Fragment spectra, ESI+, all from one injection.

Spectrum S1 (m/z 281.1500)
123.0797(14) "C8H11O+";
147.0918(73) "C9H11N2+";
163.1116(8);
165.1024(23) "C9H13N2O+";
189.1034(8);
193.0972(6);
203.1190(7);
207.1138(8);
217.1342(10) "C13H17N2O+ (loss of CH2O2 + H2O)";
219.1140(7);
219.1492(10) "C13H19N2O+ (loss of CH2O3)";
221.1301(9);
235.1095(9);
235.1453(14) "C13H19N2O2+ (loss of CH2O2)";
237.1226(8);
245.1287(164) "C14H17N2O2+ (loss of 2 H2O)";
249.1237(15) "C13H17N2O3+ (loss of CH4O)";
263.1057(25);
263.1391(216) "C14H19N2O3+ (loss of H2O)";
263.1790(7);
264.1242(8);
281.1502(999) "C14H21N2O4+ (precursor)"
-> Ion formula C14H21N2O4+; adduct and structure open. Retention 0.7 min.

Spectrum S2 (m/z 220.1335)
75.0272(31);
128.0495(12);
146.0600(999) "C9H8NO+ (loss of C4H10O)";
202.1226(15);
220.1335(222) "C13H18NO2+ (precursor)"
-> Ion formula C13H18NO2+; adduct and structure open. Retention 0.7 min.

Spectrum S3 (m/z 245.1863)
83.0857(37) "C6H11+";
96.0808(9);
100.0758(12);
100.1121(864) "C6H14N+";
101.0598(17);
111.0441(20);
114.0914(105) "C6H12NO+";
117.1387(70) "C6H17N2+";
129.0548(10);
132.1020(31);
139.0864(9);
144.0657(11);
182.1540(15);
203.1026(27);
209.1650(192) "C12H21N2O+ (loss of 2 H2O)";
210.1490(42) "C12H20NO2+ (loss of H2O + NH3)";
227.1756(120) "C12H23N2O2+ (loss of H2O)";
228.1595(101) "C12H22NO3+ (loss of NH3)";
245.1865(999) "C12H25N2O3+ (precursor)"
-> Ion formula C12H25N2O3+; adduct and structure open. Retention 0.7 min.

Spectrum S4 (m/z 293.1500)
83.0494(11) "C5H7O+";
85.0286(20) "C4H5O2+";
87.0441(16) "C4H7O2+";
95.0490(12) "C6H7O+";
99.0442(11) "C5H7O2+";
101.0598(11) "C5H9O2+";
111.0441(13) "C6H7O2+";
114.0914(12) "C6H12NO+";
162.0914(11) "C10H12NO+";
229.1349(18);
231.1496(18) "C14H19N2O+ (loss of CH2O3)";
233.1296(14) "C13H17N2O2+ (loss of C2H4O2)";
243.1129(15) "C14H15N2O2+ (loss of CH6O2)";
247.1082(17) "C13H15N2O3+ (loss of C2H6O)";
247.1441(33) "C14H19N2O2+ (loss of CH2O2)";
249.1595(16) "C14H21N2O2+ (loss of CO2)";
261.1237(39) "C14H17N2O3+ (loss of CH4O)";
275.1042(40);
275.1390(232) "C15H19N2O3+ (loss of H2O)";
275.1747(13);
276.1242(14) "C15H18NO4+ (loss of NH3)";
293.1506(999) "C15H21N2O4+ (precursor)"
-> Ion formula C15H21N2O4+; adduct and structure open. Retention 0.7 min.

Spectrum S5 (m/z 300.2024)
85.0287(24);
87.0443(31);
89.0599(999) "C4H9O2+ (piece *CCOCCO)";
97.0285(34);
107.0705(25);
115.0392(31);
115.0562(114);
133.0500(39);
133.0861(604) "C6H13O3+ (piece *CCOCCOCCO)";
151.0968(33);
159.0824(129);
177.1124(173);
195.1234(40);
203.1083(19);
236.0916(25);
239.1493(32);
240.1590(22);
247.1352(32);
264.0873(23);
282.0977(51);
282.2035(20);
283.1756(479) "C12H27O7+ (loss of NH3)"
-> C12H26O7, seen as [M+NH4]+; assigned to Hexaethylene glycol, OCCOCCOCCOCCOCCOCCO. Likely class: Organooxygen compounds. Retention 0.7 min.
Candidates for C12H26O7 [M+NH4]+, with the chance of each: Hexaethylene glycol, OCCOCCOCCOCCOCCOCCO 0.93 | not listed 0.07

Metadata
Source given for the study: environmental samples
MS platform: Q Exactive
Study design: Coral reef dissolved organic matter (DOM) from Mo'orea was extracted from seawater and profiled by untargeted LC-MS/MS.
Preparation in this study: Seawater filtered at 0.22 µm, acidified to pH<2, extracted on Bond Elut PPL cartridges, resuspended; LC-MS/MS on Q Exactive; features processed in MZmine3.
Setting: coral reef, Mo'orea
Material: seawater DOM (PPL extract)
Method: Q Exactive LC-MS/MS, PPL extract
Title: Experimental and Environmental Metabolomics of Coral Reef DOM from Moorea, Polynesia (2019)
